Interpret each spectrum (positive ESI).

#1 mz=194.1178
194.118 100.0 precursor
135.044 53.6 C8H7O2+ (C3H9N lost)
58.066 16.4 C3H8N+
89.060 12.8
93.070 6.0 C7H9+
133.086 5.5
126.972 5.4
135.117 4.5 C10H15+ (CHNO2 lost)
149.060 4.4 C9H9O2+ (C2H7N lost)
148.076 4.3 C9H10NO+ (C2H6O lost)
131.951 4.2
136.048 4.0
126.055 4.0 C6H8NO2+ (C5H8 lost)
81.070 3.7 C6H9+
59.050 3.7 C3H7O+
107.086 3.6 C8H11+ (C3H5NO2 lost)
57.070 3.4 C4H9+
109.945 2.9
130.088 2.8
176.791 2.7
84.008 2.7 C3H2NO2+
161.900 2.7
73.029 2.4 C3H5O2+
Result: Ion formula C11H16NO2+; adduct and structure open. (p = 1.00). RT 223 s.
Ranked candidates for C11H16NO2 [M]+: (4-carboxyphenyl)methyl-trimethylazanium, C[N+](C)(C)Cc1ccc(C(=O)O)cc1 (0.15); something else (0.85)

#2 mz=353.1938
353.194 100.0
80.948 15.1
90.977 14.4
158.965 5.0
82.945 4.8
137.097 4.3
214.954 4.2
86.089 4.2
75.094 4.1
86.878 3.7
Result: Unassigned. RT 223 s.

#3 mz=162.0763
116.071 100.0 C5H10NO2+ (CH2O2 lost)
73.029 39.7 C3H5O2+ (C3H7NO2 lost)
134.081 26.2 C5H12NO3+ (CO lost)
144.066 25.2 C6H10NO3+ (H2O lost)
162.076 19.3 precursor
85.029 16.5 C4H5O2+ (C2H7NO2 lost)
70.066 13.3 C4H8N+ (C2H4O4 lost)
60.045 12.3 C2H6NO+
96.044 11.9 C5H6NO+ (CH6O3 lost)
74.060 11.8 C3H8NO+ (C3H4O3 lost)
72.045 11.0 C3H6NO+ (C3H6O3 lost)
84.960 9.7
88.076 9.1 C4H10NO+ (C2H2O3 lost)
117.055 8.7 C5H9O3+ (CH3NO lost)
89.060 7.8 C4H9O2+ (C2H3NO2 lost)
105.034 7.3
57.070 7.2 C4H9+
117.074 6.6
86.024 6.6 C3H4NO2+ (C3H8O2 lost)
61.029 6.6 C2H5O2+
98.060 6.4 C5H8NO+ (CH2O2 + H2O lost)
126.055 5.8 C6H8NO2+ (2 H2O lost)
107.049 5.8
135.080 5.1
58.029 4.4 C2H4NO+
136.076 4.2
84.045 4.1 C4H6NO+ (C2H6O3 lost)
69.034 3.7
Result: Ion formula C6H12NO4+; adduct and structure open. (p = 1.00). RT 226 s.

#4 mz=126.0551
126.055 100.0 precursor
108.044 49.9 C6H6NO+ (H2O lost)
84.960 42.7
80.050 6.6 C5H6N+ (CH2O2 lost)
102.970 5.4
81.034 4.4 C5H5O+ (CH3NO lost)
109.048 3.4
107.060 2.9
109.029 2.4 C6H5O2+ (NH3 lost)
56.965 2.1
120.981 1.3
Result: C6H8NO2+; most likely C6H7NO2 as [M+H]+. No structure assigned. Likely class: Phenols. (p = 0.96). RT 226 s.
Ranked candidates for C6H7NO2 [M+H]+: 4-aminobenzene-1,3-diol, Nc1ccc(O)cc1O (0.11); 4-Aminocatechol, Nc1ccc(O)c(O)c1 (0.11); 3-aminobenzene-1,2-diol, Nc1cccc(O)c1O (0.07); 2-aminobenzene-1,3-diol, Nc1c(O)cccc1O (0.05); aminohydroquinone, Nc1cc(O)ccc1O (0.04); something else (0.62)

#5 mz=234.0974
73.029 100.0 C3H5O2+
188.092 45.6 C8H14NO4+ (CH2O2 lost)
217.107 43.3
173.081 23.4 C8H13O4+ (CH3NO2 lost)
234.097 22.6 precursor
215.082 22.2
111.044 21.9 C6H7O2+
81.034 21.3 C5H5O+
217.097 17.6
155.070 15.9 C8H11O3+ (CH5NO3 lost)
216.066 12.5
138.055 9.4 C7H8NO2+ (C2H8O4 lost)
173.071 8.7
218.110 8.5
110.060 7.7 C6H8NO+
171.092 7.4
99.044 7.3 C5H7O2+
194.081 7.3
83.049 7.1 C5H7O+
189.197 7.1
220.166 7.0
67.026 6.2
188.071 6.1
95.041 5.7
74.965 5.7
55.055 5.2 C4H7+
51.924 4.6
Result: Ion formula C9H16NO6+; adduct and structure open. (p = 0.97). RT 228 s.
Ranked candidates for C9H15NO6 [M+H]+: 2-[bis(2-formyloxyethyl)amino]ethyl formate, O=COCCN(CCOC=O)CCOC=O (0.16); 2-[(1-carboxy-2-methylpropyl)amino]butanedioic acid, CC(C)C(NC(CC(=O)O)C(=O)O)C(=O)O (0.04); 2-[[(1S)-1-carboxyethyl]amino]hexanedioic acid, CC(NC(CCCC(=O)O)C(=O)O)C(=O)O (0.03); something else (0.77)

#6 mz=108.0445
108.045 100.0 precursor
80.050 84.6 C5H6N+ (CO lost)
81.034 34.5 C5H5O+ (HCN lost)
53.039 26.5 C4H5+ (C2HNO lost)
82.065 16.6
105.003 9.0
68.013 7.6 C3H2NO+ (C3H4 lost)
100.024 5.8
86.993 5.5
81.053 5.4
87.004 5.2
55.018 4.6 C3H3O+ (C3H3N lost)
79.055 4.6
68.050 4.3
67.055 4.3
96.044 3.8
54.971 2.4
Result: Ion formula C6H6NO+; adduct and structure open. (p = 0.99). RT 230 s.
Ranked candidates: 3-amino-4-hydroxycyclohexa-2,5-dien-1-one, NC1=CC(=O)C=CC1O as [M+H-H2O]+ (0.18); Pyridine-3-carbaldehyde, O=Cc1cccnc1 as [M+H]+ (0.05); something else (0.77)

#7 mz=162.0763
116.071 100.0 C5H10NO2+ (CH2O2 lost)
73.029 39.2 C3H5O2+ (C3H7NO2 lost)
144.066 26.9 C6H10NO3+ (H2O lost)
134.081 21.3 C5H12NO3+ (CO lost)
162.076 18.7 precursor
85.029 12.7 C4H5O2+ (C2H7NO2 lost)
74.060 11.9 C3H8NO+ (C3H4O3 lost)
72.045 10.6 C3H6NO+ (C3H6O3 lost)
70.066 10.5 C4H8N+ (C2H4O4 lost)
88.076 10.4 C4H10NO+ (C2H2O3 lost)
57.070 9.3 C4H9+
117.074 9.0
96.045 8.2 C5H6NO+ (CH6O3 lost)
98.060 8.1 C5H8NO+ (CH2O2 + H2O lost)
89.060 7.8 C4H9O2+ (C2H3NO2 lost)
117.055 7.3 C5H9O3+ (CH3NO lost)
60.045 6.7 C2H6NO+
61.029 5.8 C2H5O2+
97.029 5.7 C5H5O2+ (CH7NO2 lost)
84.960 4.9
99.044 4.2 C5H7O2+ (CH5NO2 lost)
126.055 4.2 C6H8NO2+ (2 H2O lost)
145.076 4.1
84.045 3.5
133.076 3.0
69.034 3.0
94.065 2.8
86.118 2.7
Result: Ion formula C6H12NO4+; adduct and structure open. (p = 1.00). RT 237 s.

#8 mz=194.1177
194.118 100.0 precursor
135.044 40.4 C8H7O2+ (C3H9N lost)
58.066 16.8 C3H8N+
89.060 15.5
148.076 6.6 C9H10NO+ (C2H6O lost)
59.050 6.3 C3H7O+
136.047 5.4
149.962 5.2
98.060 4.1 C5H8NO+ (C6H8O lost)
149.096 3.7 C10H13O+ (CH3NO lost)
135.117 3.2 C10H15+ (CHNO2 lost)
67.055 3.2 C5H7+
175.148 3.1
137.096 3.1 C9H13O+ (C2H3NO lost)
95.049 3.1 C6H7O+ (C5H9NO lost)
150.006 3.1
93.070 3.1 C7H9+
126.055 3.0 C6H8NO2+ (C5H8 lost)
134.996 3.0
101.033 3.0
134.105 2.9
133.086 2.8
79.055 2.7 C6H7+
176.071 2.6
120.153 2.6
83.930 2.5
51.941 2.3
Result: Ion formula C11H16NO2+; adduct and structure open. (p = 0.99). RT 238 s.
Ranked candidates: (3-carboxyphenyl)methyl-trimethylazanium, C[N+](C)(C)Cc1cccc(C(=O)O)c1 as [M]+ (0.21); (4-carboxyphenyl)methyl-trimethylazanium, C[N+](C)(C)Cc1ccc(C(=O)O)cc1 as [M]+ (0.15); 1,3-Benzodioxolylbutanamine, CCC(N)Cc1ccc2c(c1)OCO2 as [M+H]+ (0.08); C[N+](C)(C)Cc1ccc2c(c1)OCO2 as [M]+ (in silico) (0.03); something else (0.53)

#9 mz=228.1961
95.086 100.0 C7H11+
109.101 62.3 C8H13+
175.148 57.0 C13H19+ (2 H2O + NH3 lost)
83.086 51.0 C6H11+
81.070 45.3 C6H9+
97.101 32.0 C7H13+
193.159 29.7 C13H21O+ (H2O + NH3 lost)
69.070 27.2 C5H9+
100.112 26.7 C6H14N+
67.055 25.8 C5H7+
55.055 19.4 C4H7+
119.086 16.9 C9H11+
93.070 15.5 C7H9+
111.081 12.7 C7H11O+
228.196 12.6 precursor
133.101 11.9 C10H13+ (C3H13NO2 lost)
211.169 11.0 C13H23O2+ (NH3 lost)
97.065 10.9 C6H9O+
176.152 10.8
151.149 9.7 C11H19+ (C2H7NO2 lost)
96.089 9.6
147.117 9.2 C11H15+ (C2H11NO2 lost)
110.105 8.9
149.133 8.6 C11H17+ (C2H9NO2 lost)
105.070 8.5 C8H9+
123.117 8.3 C9H15+
121.101 7.9 C9H13+
109.065 7.5 C7H9O+
Result: Ion formula C13H26NO2+; adduct and structure open. Likely class: Fatty Acyls. (p = 1.00). RT 242 s.

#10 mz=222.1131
149.024 100.0 C8H5O3+ (C4H11N lost)
222.113 42.9 precursor
177.055 21.7 C10H9O3+ (C2H7N lost)
119.049 17.7 C8H7O+
58.066 15.6 C3H8N+
178.123 15.4 C11H16NO+ (CO2 lost)
165.054 11.7 C9H9O3+ (C3H7N lost)
93.070 9.2 C7H9+
163.039 7.1 C9H7O3+ (C3H9N lost)
141.959 7.0
121.065 6.9 C8H9O+
91.054 5.9 C7H7+
81.034 5.7 C5H5O+
177.957 4.9
113.964 4.9
150.027 4.7
79.055 4.7 C6H7+
200.972 4.4
137.965 4.2
109.101 3.4
135.044 3.3
155.975 3.2
163.112 3.1
109.059 2.9
101.952 2.5
Result: Ion formula C12H16NO3+; adduct and structure open. (p = 1.00). RT 244 s.
Ranked candidates for C12H16NO3 [M]+: C[N+](C)(C)CC(=O)c1ccc(C(=O)O)cc1 (in silico) (0.10); [2-(1,3-benzodioxol-5-yl)-2-oxoethyl]-trimethylazanium, C[N+](C)(C)CC(=O)c1ccc2c(c1)OCO2 (0.03); something else (0.87)

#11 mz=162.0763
116.071 100.0 C5H10NO2+ (CH2O2 lost)
73.029 48.9 C3H5O2+ (C3H7NO2 lost)
144.066 24.8 C6H10NO3+ (H2O lost)
134.081 18.0 C5H12NO3+ (CO lost)
162.076 13.6 precursor
60.045 13.5 C2H6NO+
85.029 10.8 C4H5O2+ (C2H7NO2 lost)
74.060 10.4 C3H8NO+ (C3H4O3 lost)
72.045 10.1 C3H6NO+ (C3H6O3 lost)
70.065 9.1 C4H8N+ (C2H4O4 lost)
88.076 8.0 C4H10NO+ (C2H2O3 lost)
96.044 7.7 C5H6NO+ (CH6O3 lost)
98.060 7.3 C5H8NO+ (CH2O2 + H2O lost)
91.894 6.4
69.034 6.4 C4H5O+ (C2H7NO3 lost)
61.029 6.0 C2H5O2+
103.039 5.6 C4H7O3+ (C2H5NO lost)
99.044 5.6 C5H7O2+ (CH5NO2 lost)
84.960 5.2
57.070 4.5 C4H9+
89.060 4.5 C4H9O2+ (C2H3NO2 lost)
91.039 3.9
144.102 3.5
126.055 3.4
73.063 3.3
98.890 3.0
58.029 2.9
60.076 2.7
Result: Ion formula C6H12NO4+; adduct and structure open. (p = 1.00). RT 247 s.

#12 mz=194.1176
194.118 100.0 precursor
135.044 46.4 C8H7O2+ (C3H9N lost)
58.066 16.6 C3H8N+
89.060 15.9
135.117 5.6 C10H15+ (CHNO2 lost)
149.962 5.3
59.050 5.3 C3H7O+
136.048 4.7
131.951 4.4
176.071 4.2
170.958 3.8
148.076 3.7 C9H10NO+ (C2H6O lost)
150.091 3.5 C9H12NO+ (C2H4O lost)
154.087 3.5 C8H12NO2+ (C3H4 lost)
107.049 3.4 C7H7O+ (C4H9NO lost)
107.086 3.3 C8H11+ (C3H5NO2 lost)
98.061 3.2 C5H8NO+ (C6H8O lost)
126.972 3.1
57.034 3.1 C3H5O+
109.065 2.9 C7H9O+ (C4H7NO lost)
130.017 2.9
62.094 2.9
77.053 2.9
131.085 2.8 C10H11+ (CH5NO2 lost)
87.044 2.7 C4H7O2+
73.029 2.7 C3H5O2+
61.897 2.6
Result: Ion formula C11H16NO2+; adduct and structure open. (p = 0.99). RT 249 s.
Ranked candidates: (3-carboxyphenyl)methyl-trimethylazanium, C[N+](C)(C)Cc1cccc(C(=O)O)c1 as [M]+ (0.22); (4-carboxyphenyl)methyl-trimethylazanium, C[N+](C)(C)Cc1ccc(C(=O)O)cc1 as [M]+ (0.17); 1,3-Benzodioxolylbutanamine, CCC(N)Cc1ccc2c(c1)OCO2 as [M+H]+ (0.11); C[N+](C)(C)CC(=O)c1ccc(O)cc1 as [M]+ (in silico) (0.03); something else (0.47)

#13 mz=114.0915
114.092 100.0 precursor
72.081 35.7 C4H10N+ (C2H2O lost)
96.081 22.1 C6H10N+ (H2O lost)
70.066 20.3 C4H8N+ (C2H4O lost)
86.060 6.7 C4H8NO+ (C2H4 lost)
74.097 6.3
55.055 5.7 C4H7+ (C2H5NO lost)
79.054 5.6 C6H7+ (H2O + NH3 lost)
71.029 5.4
72.938 4.1
58.066 4.1 C3H8N+ (C3H4O lost)
69.070 4.1 C5H9+ (CH3NO lost)
97.065 2.8 C6H9O+ (NH3 lost)
69.034 2.5 C4H5O+ (C2H7N lost)
98.097 2.1
85.076 1.9
68.050 1.9 C4H6N+ (C2H6O lost)
97.084 1.8
72.045 1.3
95.061 1.2
81.058 1.2
100.051 1.1
56.050 1.0
97.028 1.0
90.948 1.0
94.065 1.0
80.035 1.0
64.034 0.9
Result: Ion formula C6H12NO+; adduct and structure open. (p = 1.00). RT 254 s.

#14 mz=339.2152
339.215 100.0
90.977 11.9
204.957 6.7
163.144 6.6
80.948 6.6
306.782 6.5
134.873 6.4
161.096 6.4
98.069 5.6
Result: No confident match or formula. RT 255 s.

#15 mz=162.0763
116.071 100.0 C5H10NO2+ (CH2O2 lost)
73.029 44.9 C3H5O2+ (C3H7NO2 lost)
144.066 34.3 C6H10NO3+ (H2O lost)
134.081 24.1 C5H12NO3+ (CO lost)
162.076 18.2 precursor
74.060 12.4 C3H8NO+ (C3H4O3 lost)
85.029 12.1 C4H5O2+ (C2H7NO2 lost)
72.045 10.9 C3H6NO+ (C3H6O3 lost)
89.060 10.8 C4H9O2+ (C2H3NO2 lost)
70.065 10.0 C4H8N+ (C2H4O4 lost)
88.076 8.8 C4H10NO+ (C2H2O3 lost)
60.045 7.0 C2H6NO+
96.044 6.6 C5H6NO+ (CH6O3 lost)
98.060 6.3 C5H8NO+ (CH2O2 + H2O lost)
86.024 5.8 C3H4NO2+ (C3H8O2 lost)
117.074 5.7
61.029 5.4 C2H5O2+
99.044 5.0 C5H7O2+ (CH5NO2 lost)
105.033 4.7
97.028 4.4 C5H5O2+ (CH7NO2 lost)
126.055 4.2 C6H8NO2+ (2 H2O lost)
84.045 3.5
127.881 3.5
57.070 3.2
134.061 3.2
52.983 2.7
55.055 2.4
58.029 2.3
Result: Ion formula C6H12NO4+; adduct and structure open. (p = 1.00). RT 257 s.

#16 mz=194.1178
194.118 100.0 precursor
135.044 49.9 C8H7O2+ (C3H9N lost)
58.066 18.0 C3H8N+
89.060 12.3
135.117 6.9 C10H15+ (CHNO2 lost)
125.964 5.0
59.050 4.6 C3H7O+
172.977 4.6
153.066 4.2
176.071 4.1
166.086 4.1 C9H12NO2+ (C2H4 lost)
107.060 3.7
131.125 3.6
149.060 3.6 C9H9O2+ (C2H7N lost)
137.096 3.5 C9H13O+ (C2H3NO lost)
136.048 3.4
98.060 3.3 C5H8NO+ (C6H8O lost)
178.190 3.3
73.029 3.2 C3H5O2+
90.908 3.1
55.993 2.9
65.017 2.8
51.051 2.4
Result: Ion formula C11H16NO2+; adduct and structure open. (p = 0.99). RT 259 s.
Ranked candidates: (3-carboxyphenyl)methyl-trimethylazanium, C[N+](C)(C)Cc1cccc(C(=O)O)c1 as [M]+ (0.22); (4-carboxyphenyl)methyl-trimethylazanium, C[N+](C)(C)Cc1ccc(C(=O)O)cc1 as [M]+ (0.17); 1,3-Benzodioxolylbutanamine, CCC(N)Cc1ccc2c(c1)OCO2 as [M+H]+ (0.11); C[N+](C)(C)CC(=O)c1ccc(O)cc1 as [M]+ (in silico) (0.03); something else (0.47)

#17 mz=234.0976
73.029 100.0 C3H5O2+
188.092 50.6 C8H14NO4+ (CH2O2 lost)
217.107 34.9
234.097 21.7 precursor
217.097 21.4
81.034 16.4 C5H5O+
111.044 14.6 C6H7O2+
215.082 12.6
173.081 11.3 C8H13O4+ (CH3NO2 lost)
155.070 11.1 C8H11O3+ (CH5NO3 lost)
192.066 8.5
116.071 7.8 C5H10NO2+
217.159 7.4
213.112 7.0
188.071 6.6
98.919 6.5
157.086 6.4 C8H13O3+ (CH3NO3 lost)
110.060 6.3 C6H8NO+
172.820 6.3
210.116 6.1
73.917 5.9
69.903 5.8
63.920 4.7
Result: Ion formula C9H16NO6+; adduct and structure open. (p = 0.97). RT 260 s.
Ranked candidates for C9H15NO6 [M+H]+: 2-[bis(2-formyloxyethyl)amino]ethyl formate, O=COCCN(CCOC=O)CCOC=O (0.17); 2-[(1-carboxy-2-methylpropyl)amino]butanedioic acid, CC(C)C(NC(CC(=O)O)C(=O)O)C(=O)O (0.04); 2-[[(1S)-1-carboxyethyl]amino]hexanedioic acid, CC(NC(CCCC(=O)O)C(=O)O)C(=O)O (0.03); something else (0.76)

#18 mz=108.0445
108.044 100.0 precursor
80.050 76.5 C5H6N+ (CO lost)
81.034 34.0 C5H5O+ (HCN lost)
53.039 23.5 C4H5+ (C2HNO lost)
82.065 10.9
68.050 7.7
68.014 7.4 C3H2NO+ (C3H4 lost)
100.025 6.0
105.004 5.9
67.055 4.8
55.018 4.8 C3H3O+ (C3H3N lost)
81.070 3.6
96.045 3.1
91.910 2.6
86.993 2.5
51.035 1.8
Result: Ion formula C6H6NO+; adduct and structure open. (p = 0.99). RT 264 s.
Ranked candidates: 3-amino-4-hydroxycyclohexa-2,5-dien-1-one, NC1=CC(=O)C=CC1O as [M+H-H2O]+ (0.18); Pyridine-3-carbaldehyde, O=Cc1cccnc1 as [M+H]+ (0.05); something else (0.77)

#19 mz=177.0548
149.024 100.0 C8H5O3+ (C2H4 lost)
88.022 9.9
150.027 7.3
91.890 6.9
108.044 6.0
119.049 5.7 C8H7O+ (C2H2O2 lost)
136.859 4.0
129.152 3.6
148.076 3.6
149.072 3.4
109.071 2.9
174.043 2.8
59.050 2.6
Result: Ion formula C10H9O3+; adduct and structure open. Possibly formed in the source. (p = 0.95). RT 267 s.

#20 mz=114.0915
114.091 100.0 precursor
72.081 39.9 C4H10N+ (C2H2O lost)
96.081 25.8 C6H10N+ (H2O lost)
70.065 22.4 C4H8N+ (C2H4O lost)
74.097 8.0
58.066 7.2 C3H8N+ (C3H4O lost)
79.055 6.4 C6H7+ (H2O + NH3 lost)
86.060 6.1 C4H8NO+ (C2H4 lost)
71.029 4.9
55.055 4.7 C4H7+ (C2H5NO lost)
72.937 3.8
69.070 3.6 C5H9+ (CH3NO lost)
97.065 2.7 C6H9O+ (NH3 lost)
98.097 2.6
97.084 2.2
85.076 1.7
72.045 1.5
68.050 1.5
53.039 1.3
81.057 1.3
73.040 1.3
100.006 1.2
99.125 1.1
62.024 1.0
62.926 1.0
Result: Ion formula C6H12NO+; adduct and structure open. (p = 1.00). RT 267 s.

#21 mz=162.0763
116.071 100.0 C5H10NO2+ (CH2O2 lost)
73.029 50.9 C3H5O2+ (C3H7NO2 lost)
144.066 23.9 C6H10NO3+ (H2O lost)
134.081 18.7 C5H12NO3+ (CO lost)
162.077 13.5 precursor
70.066 13.2 C4H8N+ (C2H4O4 lost)
72.045 11.0 C3H6NO+ (C3H6O3 lost)
74.060 10.4 C3H8NO+ (C3H4O3 lost)
85.029 10.2 C4H5O2+ (C2H7NO2 lost)
96.044 9.0 C5H6NO+ (CH6O3 lost)
88.076 7.9 C4H10NO+ (C2H2O3 lost)
98.060 7.9 C5H8NO+ (CH2O2 + H2O lost)
60.045 7.2 C2H6NO+
57.070 6.7 C4H9+
126.055 5.4 C6H8NO2+ (2 H2O lost)
117.074 4.6
61.029 4.6 C2H5O2+
89.060 4.2 C4H9O2+ (C2H3NO2 lost)
69.034 4.0 C4H5O+ (C2H7NO3 lost)
117.055 3.9
72.081 3.4
84.044 3.3
81.034 3.2
99.044 3.2
84.960 3.1
75.044 3.0
131.990 2.9
71.063 2.9
Result: Ion formula C6H12NO4+; adduct and structure open. (p = 1.00). RT 268 s.

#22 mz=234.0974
73.029 100.0 C3H5O2+
188.092 46.2 C8H14NO4+ (CH2O2 lost)
234.097 22.5 precursor
217.107 21.3
81.034 15.5 C5H5O+
57.070 15.1 C4H9+
173.081 14.6 C8H13O4+ (CH3NO2 lost)
215.082 14.3
217.097 10.2
161.060 8.1
187.086 7.6
101.060 7.3 C5H9O2+
179.071 7.2
173.072 7.1
188.071 7.0
111.044 6.0 C6H7O2+
110.060 5.6 C6H8NO+
95.086 5.4 C7H11+
155.070 4.9 C8H11O3+ (CH5NO3 lost)
166.144 4.3
83.086 4.1 C6H11+
Result: Ion formula C9H16NO6+; adduct and structure open. (p = 0.97). RT 271 s.
Ranked candidates for C9H15NO6 [M+H]+: 2-[bis(2-formyloxyethyl)amino]ethyl formate, O=COCCN(CCOC=O)CCOC=O (0.17); 2-[(1-carboxy-2-methylpropyl)amino]butanedioic acid, CC(C)C(NC(CC(=O)O)C(=O)O)C(=O)O (0.04); 2-[[(1S)-1-carboxyethyl]amino]hexanedioic acid, CC(NC(CCCC(=O)O)C(=O)O)C(=O)O (0.03); something else (0.76)

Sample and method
Species: Homo sapiens
MS platform: Q Exactive
Material: human milk
